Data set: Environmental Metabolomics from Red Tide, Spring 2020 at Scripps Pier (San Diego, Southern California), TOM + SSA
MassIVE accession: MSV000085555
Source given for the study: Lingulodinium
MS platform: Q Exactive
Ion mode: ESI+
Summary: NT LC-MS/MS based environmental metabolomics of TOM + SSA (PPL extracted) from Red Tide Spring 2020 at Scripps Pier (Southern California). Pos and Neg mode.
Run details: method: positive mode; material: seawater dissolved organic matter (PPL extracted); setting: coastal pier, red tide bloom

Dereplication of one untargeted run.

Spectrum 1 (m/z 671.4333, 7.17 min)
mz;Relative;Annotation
84.0450;853;C4H6NO+
84.0814;616;C5H10N+
86.0970;10000;C5H12N+
102.0554;1647;C4H8NO2+
116.0709;1333;C5H10NO2+
120.0812;1030;
146.1176;2432;C7H16NO2+
157.1336;7134;C8H17N2O+
169.0973;1382;C8H13N2O2+
170.1175;631;C9H16NO2+
183.1133;677;C9H15N2O2+
185.1286;8955;C9H17N2O2+
199.1803;545;C11H23N2O+
201.0870;858;C8H13N2O4+
201.1234;2812;C9H17N2O3+
213.1595;724;C11H21N2O2+
215.1391;8140;C10H19N2O3+
225.1961;1429;C13H25N2O+
229.1185;3679;C10H17N2O4+
237.1239;549;C12H17N2O3+
239.1756;1153;C13H23N2O2+
243.1339;5137;C11H19N2O4+
253.1914;1137;C14H25N2O2+
259.2018;1143;C13H27N2O3+
284.1969;2455;C14H26N3O3+
300.1549;1005;C13H22N3O5+
314.1711;5913;C14H24N3O5+
342.2023;1910;C16H28N3O5+
368.2169;559;
385.2445;809;
399.2600;713;
413.2396;3472;C19H33N4O6+
427.2546;2974;C20H35N4O6+
481.3027;723;C24H41N4O6+ (C8H18N2O3 lost)
498.3293;1444;C24H44N5O6+ (C8H15NO3 lost)
526.3243;1206;C25H44N5O7+ (C7H15NO2 lost)
What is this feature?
C32H59N6O9+; most likely C32H58N6O9 as [M+H]+. No structure assigned.

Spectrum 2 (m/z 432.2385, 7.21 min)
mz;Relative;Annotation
79.0549;687;C6H7+
81.0705;575;C6H9+
86.0970;2256;C5H12N+
91.0548;3428;C7H7+
93.0704;781;C7H9+
105.0703;2214;C8H9+
107.0859;1858;C8H11+
109.0652;756;C7H9O+
117.0702;871;C9H9+
119.0859;756;C9H11+
120.0811;2231;
121.1015;671;C9H13+
129.0700;795;C10H9+
131.0857;1259;C10H11+
133.0649;2206;C9H9O+
133.1014;646;C10H13+
135.0806;1060;C9H11O+
145.1013;1396;C11H13+
149.0962;1211;C10H13O+
150.0913;1537;C9H12NO+
158.0963;1110;C11H12N+
159.0805;798;C11H11O+
170.0962;1178;C12H12N+
172.1119;1212;C12H14N+
173.0961;848;C12H13O+
176.1071;4910;C11H14NO+
177.0910;617;C11H13O2+
184.1119;601;C13H14N+
185.0960;594;C13H13O+
202.1227;1075;C13H16NO+
306.1852;682;C21H24NO+ (C3H10O5 lost)
324.1960;1026;C21H26NO2+ (C3H8O4 lost)
342.2061;1420;C21H28NO3+ (C3H6O3 lost)
400.2126;3674;C23H30NO5+ (CH4O lost)
414.2288;2118;C24H32NO5+ (H2O lost)
432.2380;10000;precursor
Annotation?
C24H34NO6+; most likely C24H33NO6 as [M+H]+. No structure assigned.

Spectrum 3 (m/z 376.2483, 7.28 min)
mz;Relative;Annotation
79.0549;475;C6H7+
81.0705;619;C6H9+
86.0970;562;C5H12N+
91.0548;2773;C7H7+
93.0704;656;C7H9+
95.0860;446;C7H11+
105.0703;1672;C8H9+
107.0860;2124;C8H11+
109.0652;484;C7H9O+
117.0702;665;C9H9+
119.0859;861;C9H11+
120.0811;1838;
129.0701;663;C10H9+
131.0857;779;C10H11+
132.0809;545;C9H10N+
133.0649;905;C9H9O+
133.1013;1514;C10H13+
135.0806;1299;C9H11O+
143.0857;558;C11H11+
145.1013;620;C11H13+
146.0964;618;C10H12N+
147.1168;731;C11H15+
150.0914;1763;C9H12NO+
157.1011;443;C12H13+
161.0961;964;C11H13O+
170.0961;578;C12H12N+
175.1117;784;C12H15O+
179.1068;773;C11H15O2+ (C11H19NO2 lost)
186.1272;568;C13H16N+ (C9H18O4 lost)
249.1645;486;C19H21+ (C3H13NO4 lost)
308.2007;1364;C21H26NO+ (CH8O3 lost)
326.2112;761;C21H28NO2+ (CH6O2 lost)
340.2271;2988;C22H30NO2+ (2 H2O lost)
344.2230;522;C21H30NO3+ (CH4O lost)
358.2380;4937;C22H32NO3+ (H2O lost)
376.2486;10000;precursor
Best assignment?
C22H34NO4+; most likely C22H33NO4 as [M+H]+. No structure assigned.

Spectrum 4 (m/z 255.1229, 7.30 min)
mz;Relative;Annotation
87.0446;1030;C4H7O2+ (C9H12O3 lost)
93.0704;690;C7H9+ (C6H10O5 lost)
95.0861;491;C7H11+ (C6H8O5 lost)
101.0238;683;C4H5O3+ (C9H14O2 lost)
101.0602;518;C5H9O2+ (C8H10O3 lost)
107.0859;885;C8H11+ (C5H8O5 lost)
109.1015;443;C8H13+ (C5H6O5 lost)
111.0444;513;C6H7O2+ (C7H12O3 lost)
111.0808;525;C7H11O+ (C6H8O4 lost)
115.0393;8613;C5H7O3+ (C8H12O2 lost)
119.0858;641;C9H11+ (C4H8O5 lost)
121.0651;459;C8H9O+ (C5H10O4 lost)
121.1014;850;C9H13+ (C4H6O5 lost)
123.0807;1250;C8H11O+ (C5H8O4 lost)
125.0600;446;C7H9O2+ (C6H10O3 lost)
131.0857;516;C10H11+ (C3H8O5 lost)
135.0806;1016;C9H11O+ (C4H8O4 lost)
137.0962;489;C9H13O+ (C4H6O4 lost)
139.0390;541;C7H7O3+ (C6H12O2 lost)
139.0754;911;C8H11O2+ (C5H8O3 lost)
149.0599;486;C9H9O2+ (C4H10O3 lost)
149.0962;1808;C10H13O+ (C3H6O4 lost)
153.0911;830;C9H13O2+ (C4H6O3 lost)
159.0805;654;C11H11O+ (C2H8O4 lost)
159.1170;542;C12H15+ (CH4O5 lost)
163.0754;1100;C10H11O2+ (C3H8O3 lost)
167.0340;1108;C8H7O4+ (C5H12O lost)
167.0703;800;C9H11O3+ (C4H8O2 lost)
177.0911;2832;C11H13O2+ (C2H6O3 lost)
177.1270;462;C12H17O+ (CH2O4 lost)
181.0862;529;C10H13O3+ (C3H6O2 lost)
195.1015;1960;C11H15O3+ (C2H4O2 lost)
205.0861;1616;C12H13O3+ (CH6O2 lost)
223.0965;10000;C12H15O4+ (CH4O lost)
241.1070;2532;C12H17O5+ (CH2 lost)
255.1224;4597;precursor
Identity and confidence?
Ion formula C13H19O5+; adduct and structure open.

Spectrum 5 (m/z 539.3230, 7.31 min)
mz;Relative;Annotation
79.0549;190;
81.0705;164;
84.0450;255;
84.0815;270;
86.0970;4236;C5H12N+
91.0547;213;
93.0705;274;
95.0497;235;
95.0863;158;
102.0555;176;
105.0703;162;
107.0495;133;
107.0859;221;
109.0650;139;
116.0710;271;
119.0861;156;
120.0811;10000;
121.0650;146;
121.1015;175;
129.1023;177;
131.0858;152;
133.1012;153;
136.0757;131;
146.1177;1083;C7H16NO2+
180.1020;4062;C10H14NO2+
185.1651;443;C10H21N2O+
213.1599;386;
219.1494;4473;C13H19N2O+
233.1651;1321;C14H21N2O+
247.1443;3855;C14H19N2O2+
261.1599;1030;C15H21N2O2+
279.1704;409;C15H23N2O3+
293.1860;2769;C16H25N2O3+
315.2070;156;
327.1699;359;
360.2283;440;C20H30N3O3+ (C10H13NO2 lost)
What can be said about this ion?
C30H43N4O5+; most likely C30H42N4O5 as [M+H]+. No structure assigned.
Candidates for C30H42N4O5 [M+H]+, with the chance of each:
- 13% COC(=O)C(Cc1ccccc1)NC(=O)C(CC(C)C)NC(=O)C(NC(=O)C(N)Cc1ccccc1)C(C)C (in silico)
- 4% COC(=O)C(Cc1ccccc1)NC(=O)C(CC(C)C)NC(=O)C(Cc1ccccc1)NC(=O)CCCCN
- 83% not listed

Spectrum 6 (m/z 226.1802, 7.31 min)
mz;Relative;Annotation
79.0549;803;C6H7+ (C7H17NO2 lost)
81.0705;2803;C6H9+ (C7H15NO2 lost)
83.0862;2383;C6H11+ (C7H13NO2 lost)
85.0290;597;C4H5O2+ (C9H19N lost)
93.0705;1252;C7H9+ (C6H15NO2 lost)
95.0861;2500;C7H11+ (C6H13NO2 lost)
96.0813;335;C6H10N+ (C7H14O2 lost)
97.0653;851;C6H9O+ (C7H15NO lost)
97.1017;1791;C7H13+ (C6H11NO2 lost)
100.0762;586;C5H10NO+ (C8H14O lost)
107.0860;2125;C8H11+ (C5H13NO2 lost)
109.1016;605;C8H13+ (C5H11NO2 lost)
110.0604;457;C6H8NO+ (C7H16O lost)
110.0970;576;C7H12N+ (C6H12O2 lost)
111.0809;779;C7H11O+ (C6H13NO lost)
114.0917;553;C6H12NO+ (C7H12O lost)
121.1015;2026;C9H13+ (C4H11NO2 lost)
123.1171;645;C9H15+ (C4H9NO2 lost)
124.1123;881;C8H14N+ (C5H10O2 lost)
124.1206;592;
125.0964;421;C8H13O+ (C5H11NO lost)
131.0859;562;C10H11+ (C3H13NO2 lost)
135.1170;514;C10H15+ (C3H9NO2 lost)
138.1278;721;C9H16N+ (C4H8O2 lost)
163.1481;3616;C12H19+ (CH5NO2 lost)
166.0951;364;
166.1224;1300;C10H16NO+ (C3H8O lost)
173.1326;958;C13H17+ (2 H2O + NH3 lost)
180.1748;8018;C12H22N+ (CH2O2 lost)
181.1587;1146;C12H21O+ (CH3NO lost)
184.0792;1131;
190.1586;388;C13H20N+ (2 H2O lost)
198.1855;967;C12H24NO+ (CO lost)
208.1412;524;
208.1696;2224;C13H22NO+ (H2O lost)
226.1801;10000;precursor
Best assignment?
Ion formula C13H24NO2+; adduct and structure open.
Candidates, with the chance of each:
- 9% 13-amino-13-oxotridecanoic acid, NC(=O)CCCCCCCCCCCC(=O)O as [M+H-H2O]+ (in silico)
- 3% azacyclotetradecane-2,14-dione, O=C1CCCCCCCCCCCC(=O)N1 as [M+H]+
- 3% 12-(methylamino)-12-oxododecanoic acid, CNC(=O)CCCCCCCCCCC(=O)O as [M+H-H2O]+
- 85% not listed

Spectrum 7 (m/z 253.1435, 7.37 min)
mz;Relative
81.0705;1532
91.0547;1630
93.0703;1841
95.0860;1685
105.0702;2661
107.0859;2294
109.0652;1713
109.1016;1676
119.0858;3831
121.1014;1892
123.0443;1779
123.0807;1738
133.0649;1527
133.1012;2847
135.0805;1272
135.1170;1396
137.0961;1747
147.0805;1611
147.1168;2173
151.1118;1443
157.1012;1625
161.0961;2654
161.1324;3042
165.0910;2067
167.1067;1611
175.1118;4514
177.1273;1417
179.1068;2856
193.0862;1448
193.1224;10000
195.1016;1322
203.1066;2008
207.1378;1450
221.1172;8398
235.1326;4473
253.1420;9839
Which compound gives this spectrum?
Unassigned.

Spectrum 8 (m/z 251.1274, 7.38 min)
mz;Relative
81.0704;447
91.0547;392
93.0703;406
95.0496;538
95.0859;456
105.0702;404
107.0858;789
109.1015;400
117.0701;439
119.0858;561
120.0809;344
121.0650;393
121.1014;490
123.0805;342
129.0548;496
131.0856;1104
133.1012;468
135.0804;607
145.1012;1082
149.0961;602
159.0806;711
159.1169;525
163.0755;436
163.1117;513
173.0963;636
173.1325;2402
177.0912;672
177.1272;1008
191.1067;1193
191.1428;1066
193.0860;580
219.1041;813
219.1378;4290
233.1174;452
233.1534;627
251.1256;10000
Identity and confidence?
No annotation.

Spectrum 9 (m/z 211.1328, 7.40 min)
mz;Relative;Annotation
79.0548;933;C6H7+ (C6H12O3 lost)
81.0341;9551;C5H5O+ (C7H14O2 lost)
81.0705;1901;C6H9+ (C6H10O3 lost)
83.0498;710;C5H7O+ (C7H12O2 lost)
85.0290;800;
91.0548;1298;C7H7+ (C5H12O3 lost)
93.0704;1433;C7H9+ (C5H10O3 lost)
95.0496;2068;C6H7O+ (C6H12O2 lost)
95.0860;1956;C7H11+ (C5H8O3 lost)
99.0445;731;
105.0703;2220;C8H9+ (C4H10O3 lost)
107.0495;741;
107.0859;1886;C8H11+ (C4H8O3 lost)
109.0651;1719;C7H9O+ (C5H10O2 lost)
109.1015;3223;C8H13+ (C4H6O3 lost)
115.0393;1807;
119.0858;6182;C9H11+ (C3H8O3 lost)
121.1014;1337;C9H13+ (C3H6O3 lost)
123.0443;1581;C7H7O2+ (C5H12O lost)
123.0806;1764;C8H11O+ (C4H8O2 lost)
123.1170;2881;C9H15+ (C3H4O3 lost)
133.0649;1322;
133.1013;7476;C10H13+ (C2H6O3 lost)
135.0804;765;C9H11O+ (C3H8O2 lost)
137.0600;1361;C8H9O2+ (C4H10O lost)
137.0961;8149;C9H13O+ (C3H6O2 lost)
141.0547;4075;
147.1169;787;C11H15+ (CH2O2 + H2O lost)
151.0755;4299;C9H11O2+ (C3H8O lost)
151.1117;10000;C10H15O+ (C2H4O2 lost)
155.0703;4895;C8H11O3+ (C4H8 lost)
161.0961;1853;C11H13O+ (CH6O2 lost)
179.0705;3274;
179.1066;7524;C11H15O2+ (CH4O lost)
193.1221;1061;C12H17O2+ (H2O lost)
211.1324;843;precursor
What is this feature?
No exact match. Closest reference: Methyl jasmonate, CCC=CCC1C(=O)CCC1CC(=O)OC ([M+H]+ 225.1485), shifted by -14.0157 (-CH2). 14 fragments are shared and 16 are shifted. Ion C12H19O3+, neutral C12H18O3. The link is tentative.

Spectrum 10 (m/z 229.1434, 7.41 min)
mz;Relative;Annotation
81.0341;1339;C5H5O+ (C7H16O3 lost)
81.0705;1135;C6H9+ (C6H12O4 lost)
83.0497;2480;C5H7O+ (C7H14O3 lost)
87.0810;418;C5H11O+ (C7H10O3 lost)
91.0547;312;
93.0703;562;C7H9+ (C5H12O4 lost)
95.0496;457;C6H7O+ (C6H14O3 lost)
95.0860;632;C7H11+ (C5H10O4 lost)
105.0105;453;
105.0703;480;C8H9+ (C4H12O4 lost)
107.0859;1146;C8H11+ (C4H10O4 lost)
109.0651;962;C7H9O+ (C5H12O3 lost)
109.1015;1670;C8H13+ (C4H8O4 lost)
111.0444;4272;C6H7O2+ (C6H14O2 lost)
111.0807;522;C7H11O+ (C5H10O3 lost)
115.0392;329;
119.0858;1937;C9H11+ (C3H10O4 lost)
123.0443;413;C7H7O2+ (C5H14O2 lost)
123.0808;373;
123.1170;3691;C9H15+ (C3H6O4 lost)
127.0754;289;
127.1120;454;C8H15O+ (C4H6O3 lost)
133.1013;2554;C10H13+ (C2H8O4 lost)
135.1170;289;
137.0598;863;
137.0961;1785;C9H13O+ (C3H8O3 lost)
141.0547;902;C7H9O3+ (C5H12O lost)
151.1118;6543;C10H15O+ (C2H6O3 lost)
155.0703;3367;C8H11O3+ (C4H10O lost)
161.0961;877;C11H13O+ (CH8O3 lost)
169.0858;353;
169.1223;9761;C10H17O2+ (C2H4O2 lost)
179.1067;10000;C11H15O2+ (CH6O2 lost)
183.1380;449;C11H19O2+ (CH2O2 lost)
197.1172;4343;C11H17O3+ (CH4O lost)
211.1326;1186;C12H19O3+ (H2O lost)
Identity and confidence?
C12H21O4+; most likely C12H20O4 as [M+H]+. No structure assigned.

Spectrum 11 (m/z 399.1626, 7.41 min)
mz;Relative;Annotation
79.0548;57;
81.0705;74;
86.0970;96;
91.0547;71;
93.0704;83;
95.0497;51;
95.0860;70;
105.0702;60;
107.0859;103;
109.0652;56;
119.0858;68;
120.0810;76;
121.0652;51;
121.1014;54;
127.0369;166;C4H8NaO3+
131.0856;60;
133.1012;76;
135.0805;55;
145.1011;50;
149.0960;86;
164.0706;91;
195.0629;823;C8H12NaO4+
209.0785;3091;C9H14NaO4+ (C8H14O5 lost)
213.0733;2664;C8H14NaO5+ (C9H14O4 lost)
282.2427;1166;
295.1152;3923;C13H20NaO6+ (C4H8O3 lost)
299.1100;1598;C12H20NaO7+ (C5H8O2 lost)
311.1970;50;
363.1409;59;
399.1627;10000;precursor
Which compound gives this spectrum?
C17H28NaO9+; most likely C17H28O9 as [M+Na]+. No structure assigned.
Candidates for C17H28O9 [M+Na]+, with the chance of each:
- 15% COC(=O)CC(C)OC(=O)CC(C)OC(=O)CC(C)OC(=O)CC(C)O (in silico)
- 85% not listed

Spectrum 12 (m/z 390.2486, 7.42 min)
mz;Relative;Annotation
79.0549;233;
81.0340;210;
81.0705;625;C6H9+
83.0498;201;
84.0450;581;C4H6NO+
86.0970;311;
91.0548;259;
93.0704;348;
95.0497;221;
95.0860;613;C7H11+
96.0449;2067;C5H6NO+
97.0289;210;
98.0605;352;
99.0445;403;C5H7O2+
105.0703;287;
107.0860;222;
108.0447;194;
109.0287;438;C6H5O2+
109.0652;186;
109.1017;195;
119.0858;384;
120.0812;186;
126.0552;3306;C6H8NO2+
127.0393;213;
133.1013;249;
137.1324;193;
144.0656;10000;C6H10NO3+
161.1325;539;C12H17+
198.1853;526;C12H24NO+ (C7H12O6 lost)
262.1804;211;
274.1801;609;C17H24NO2+ (C2H12O5 lost)
280.1915;232;
292.1906;3079;C17H26NO3+ (C2H10O4 lost)
322.2014;897;C18H28NO4+ (CH8O3 lost)
340.2119;1688;C18H30NO5+ (CH6O2 lost)
358.2225;1104;C18H32NO6+ (CH4O lost)
What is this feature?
Ion formula C19H36NO7+; adduct and structure open.

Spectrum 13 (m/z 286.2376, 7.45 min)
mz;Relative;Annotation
82.0656;102;C5H8N+
84.0449;66;C4H6NO+
86.0605;101;C4H8NO+
87.0684;126;
88.0762;302;C4H10NO+ (C12H22O2 lost)
100.0761;77;C5H10NO+ (C11H22O2 lost)
112.0760;811;C6H10NO+ (C10H22O2 lost)
143.0941;238;
158.0811;125;C7H12NO3+ (C9H20 lost)
182.0492;103;
183.1742;75;C12H23O+ (C4H9NO2 lost)
185.1772;93;
199.1928;140;
200.2008;624;C12H26NO+ (C4H6O2 lost)
212.2010;58;
228.1957;297;C13H26NO2+ (C3H6O lost)
237.1119;53;
240.1956;1321;C14H26NO2+ (C2H6O lost)
271.2140;1489;
286.2375;10000;precursor
What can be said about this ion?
Best ion formula, uncertain: C16H32NO3+.

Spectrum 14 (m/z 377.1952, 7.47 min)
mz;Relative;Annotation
79.0549;336;
81.0705;489;C6H9+
87.0446;10000;C4H7O2+
91.0547;320;
93.0704;466;C7H9+
95.0860;338;
101.0602;5952;C5H9O2+
105.0551;503;C4H9O3+
105.0702;392;
107.0859;413;C8H11+
109.0652;471;C7H9O+
119.0706;5576;C5H11O3+
121.0652;327;
121.1014;321;
133.1013;337;
143.0856;331;
145.1012;413;C11H13+
149.0962;357;
155.0703;5815;C8H11O3+
157.1010;403;C12H13+
173.0809;2240;C8H13O4+
173.0962;1229;C12H13O+
187.0965;832;C9H15O4+ (C12H14O2 lost)
191.0914;613;C8H15O5+ (C13H14O lost)
205.1069;1813;C9H17O5+ (C12H12O lost)
215.1070;344;
243.1015;364;
259.1161;401;
281.1533;410;C19H21O2+ (C2H8O4 lost)
285.1482;320;
299.1640;537;C19H23O3+ (C2H6O3 lost)
303.1587;1327;C18H23O4+ (C3H6O2 lost)
327.1585;394;
345.1706;1296;C20H25O5+ (CH4O lost)
359.1848;345;
377.1943;1558;precursor
Which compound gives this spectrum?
Best ion formula, uncertain: C21H29O6+.

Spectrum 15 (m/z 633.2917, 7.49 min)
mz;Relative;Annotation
81.0706;141;
84.0450;199;
84.0813;180;
85.0654;200;
86.0970;756;C5H12N+
91.0545;129;
93.0703;141;
95.0861;122;
102.0553;135;
116.0708;231;
120.0810;481;
129.1024;166;
136.0757;116;
144.0659;122;
176.0926;117;
206.0660;131;
315.1336;506;C17H19N2O4+
317.1490;486;C17H21N2O4+
348.1704;638;C21H22N3O2+
363.1944;253;
394.2131;188;
406.1761;947;C23H24N3O4+
407.1837;834;C23H25N3O4+•
418.2137;541;C25H28N3O3+
419.1948;112;
420.1909;166;
434.2066;509;C25H28N3O4+ (C9H13NO4 lost)
435.2163;216;
436.2231;7417;C25H30N3O4+ (C9H11NO4 lost)
478.1968;276;
480.2130;3350;C26H30N3O6+ (C8H11NO2 lost)
496.2073;385;C26H30N3O7+ (C8H11NO lost)
557.2759;593;C32H37N4O5+ (C2H4O3 lost)
589.3044;269;
601.2658;1995;C33H37N4O7+ (CH4O lost)
633.2918;10000;precursor
Annotation?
C34H41N4O8+; most likely C34H40N4O8 as [M+H]+. No structure assigned. Class: Tetrapyrroles and derivatives.

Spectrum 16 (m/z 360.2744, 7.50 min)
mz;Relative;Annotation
79.0549;424;C6H7+
81.0705;1764;C6H9+
84.0449;314;
86.0969;593;C5H12N+
90.0555;765;C3H8NO2+
91.0548;317;
93.0704;698;C7H9+
95.0860;3767;C7H11+
97.0653;414;C6H9O+
98.0605;848;C5H8NO+
98.0968;842;C6H12N+
99.0809;844;C6H11O+
105.0703;313;
107.0859;608;C8H11+
112.1123;711;C7H14N+
119.0857;355;
120.0810;336;
123.0806;1876;C8H11O+
133.1013;317;
135.1169;704;C10H15+
137.1324;385;
140.1070;5933;C8H14NO+
154.1226;479;C9H16NO+
155.0706;457;C8H11O3+
155.1066;1824;C9H15O2+
158.1176;10000;C8H16NO2+
161.1323;332;
172.1331;5596;C9H18NO2+ (C10H20O3 lost)
173.1173;673;C9H17O3+ (C10H21NO2 lost)
190.1438;5659;C9H20NO3+ (C10H18O2 lost)
201.1273;301;
219.1376;479;
257.2300;484;
324.2531;5117;C19H34NO3+ (2 H2O lost)
342.2638;7485;C19H36NO4+ (H2O lost)
360.2785;901;precursor
What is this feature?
C19H38NO5+; most likely C19H37NO5 as [M+H]+. No structure assigned.

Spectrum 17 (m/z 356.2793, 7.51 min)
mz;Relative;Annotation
79.0548;109;C6H7+
81.0704;1176;C6H9+
84.0813;646;C5H10N+
86.0969;59;
93.0704;71;
95.0860;245;C7H11+
105.0702;57;
107.0858;54;
119.0859;57;
121.1014;146;C9H13+
123.1170;2566;C9H15+
131.0856;76;
139.1117;125;C9H15O+
140.1433;1470;C9H18N+
149.0961;68;
159.1169;93;
217.1431;316;C11H21O4+ (C9H17N lost)
321.1692;64;
356.2794;10000;precursor
What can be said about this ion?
Ion formula C20H38NO4+; adduct and structure open.

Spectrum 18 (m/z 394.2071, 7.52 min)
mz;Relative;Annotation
81.0705;133;
86.0970;250;
87.0446;9756;C4H7O2+
91.0547;108;
93.0704;153;
95.0495;106;
95.0860;134;
101.0601;5493;C5H9O2+
105.0550;573;C4H9O3+
105.0700;138;
107.0858;129;
109.0289;124;
109.0651;116;
119.0705;6772;C5H11O3+
120.0810;132;
131.0707;119;
133.1013;152;
155.0703;10000;C8H11O3+
157.1010;166;
163.1118;126;
173.0809;4326;C8H13O4+
181.1221;181;
187.0965;1461;C9H15O4+
191.0914;888;C8H15O5+
205.1070;4434;C9H17O5+ (C8H15NO4 lost)
231.1009;114;
241.1065;616;
243.1008;109;
259.1176;2573;C12H19O6+ (C5H13NO3 lost)
273.1335;267;
281.1540;116;
291.1440;1943;C13H23O7+ (C4H9NO2 lost)
303.1224;148;
359.1841;261;
376.2502;195;
377.1995;247;
Annotation?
C17H32NO9+; most likely C17H28O9 as [M+NH4]+. No structure assigned.
